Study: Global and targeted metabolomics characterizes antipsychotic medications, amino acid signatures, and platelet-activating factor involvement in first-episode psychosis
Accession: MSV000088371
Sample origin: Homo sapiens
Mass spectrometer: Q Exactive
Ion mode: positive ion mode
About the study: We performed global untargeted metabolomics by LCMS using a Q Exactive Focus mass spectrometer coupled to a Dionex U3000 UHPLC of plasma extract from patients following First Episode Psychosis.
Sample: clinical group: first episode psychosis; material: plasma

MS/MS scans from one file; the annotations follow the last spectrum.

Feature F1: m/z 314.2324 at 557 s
51.0233:8 53.0025:3 53.0390:5 55.0181:9[C3H3O+] 57.0340:3[C3H5O+] 58.0657:3[C3H8N+] 60.0811:17[C3H10N+] 65.0388:10[C5H5+] 85.0284:100[C4H5O2+] 91.0542:9 95.0491:4 96.0443:4 150.0930:3 314.2327:43[C17H32NO4+ precursor]
Feature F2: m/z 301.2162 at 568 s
51.0233:41[C4H3+] 53.0390:27[C4H5+] 65.0387:27[C5H5+] 79.0543:26[C6H7+] 81.0699:23[C6H9+] 91.0542:33[C7H7+] 95.0492:30[C6H7O+] 95.0855:31[C7H11+] 105.0698:37[C8H9+] 107.0855:35[C8H11+] 119.0860:24[C9H11+] 121.1012:100[C9H13+] 133.1013:25[C10H13+] 301.2154:57[C20H29O2+ precursor]
Feature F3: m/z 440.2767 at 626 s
56.0498:13[C3H6N+] 58.0654:8[C3H8N+] 60.0812:28[C3H10N+] 71.0729:33 86.0964:36[C5H12N+] 98.9843:21[H4O4P+] 104.1070:100[C5H14NO+] 184.0735:82[C5H15NO4P+] 220.7504:3 288.0126:4 427.0718:4 440.2770:53[C20H43NO7P+ precursor]
Feature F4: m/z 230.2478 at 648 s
53.0025:8 56.9652:14 57.0703:44[C4H9+] 115.0461:6 230.2477:100[C14H32NO+ precursor]
Feature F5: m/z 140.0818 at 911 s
50.0155:58[C4H2+•] 51.0234:100[C4H3+ loss of C2H7N3O] 53.0025:11[C3HO+ loss of C3H9N3] 53.0390:73[C4H5+ loss of C2H5N3O] 57.0451:8[C2H5N2+ loss of C4H5NO] 57.9351:85 58.0291:14[C2H4NO+ loss of C4H6N2] 58.0655:9[C3H8N+ loss of C3H2N2O] 77.0386:21 95.0492:93 98.0715:16[C4H8N3+ loss of C2H2O] 105.0449:18[C6H5N2+ loss of H2O + NH3] 116.9719:30 140.0824:8[C6H10N3O+ precursor]
Feature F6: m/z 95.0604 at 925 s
50.0156:7 51.0233:26[C4H3+ loss of CH4N2] 52.0186:8[C3H2N+ loss of C2H5N] 53.9977:13 54.0342:96[C3H4N+ loss of C2H3N] 55.0546:9[C4H7+ loss of CN2] 67.0544:26 68.0496:38[C4H6N+ loss of HCN] 95.0605:100[C5H7N2+ precursor]
Feature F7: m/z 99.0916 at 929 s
55.0546:5[C4H7+ loss of CH4N2] 56.0372:5 56.0498:28[C3H6N+ loss of C2H5N] 57.0451:100[C2H5N2+ loss of C3H6] 57.9352:5 58.0293:5 58.0654:9[C3H8N+ loss of C2H3N] 63.0662:4 72.0445:12 82.0653:7[C5H8N+ loss of NH3] 91.9208:9 91.9263:10

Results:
F1 (314.2324): Level 3: related to CAR 10:0, with -H2 (-2.0157 Da). That gives C17H31NO4 ([M+H]+). The link is tentative.
F2 (301.2162): Ion formula C20H29O2+; adduct and structure open.
Ranked candidates for C20H28O2 [M+H]+: Tetrachyrin, C=C1CC23CCC4C5(C)CCCC4(OC5=O)C2(C)CCC1C3, p=6% | Doianoterpene A, CC1=CC23CCC4C5(C)CCCC4(C(=O)OC5)C2CCC1C3, p=5% | not listed, p=89%
F3 (440.2767): Lipid: LPC 12:0 (C20H42NO7P, [M+H]+).
F4 (230.2478): Ion formula C14H32NO+; adduct and structure open.
F5 (140.0818): Ion formula C6H10N3O+; adduct and structure open.
F6 (95.0604): Ion formula C5H7N2+; adduct and structure open.
F7 (99.0916): C5H11N2+; most likely C5H10N2 as [M+H]+. No structure assigned.
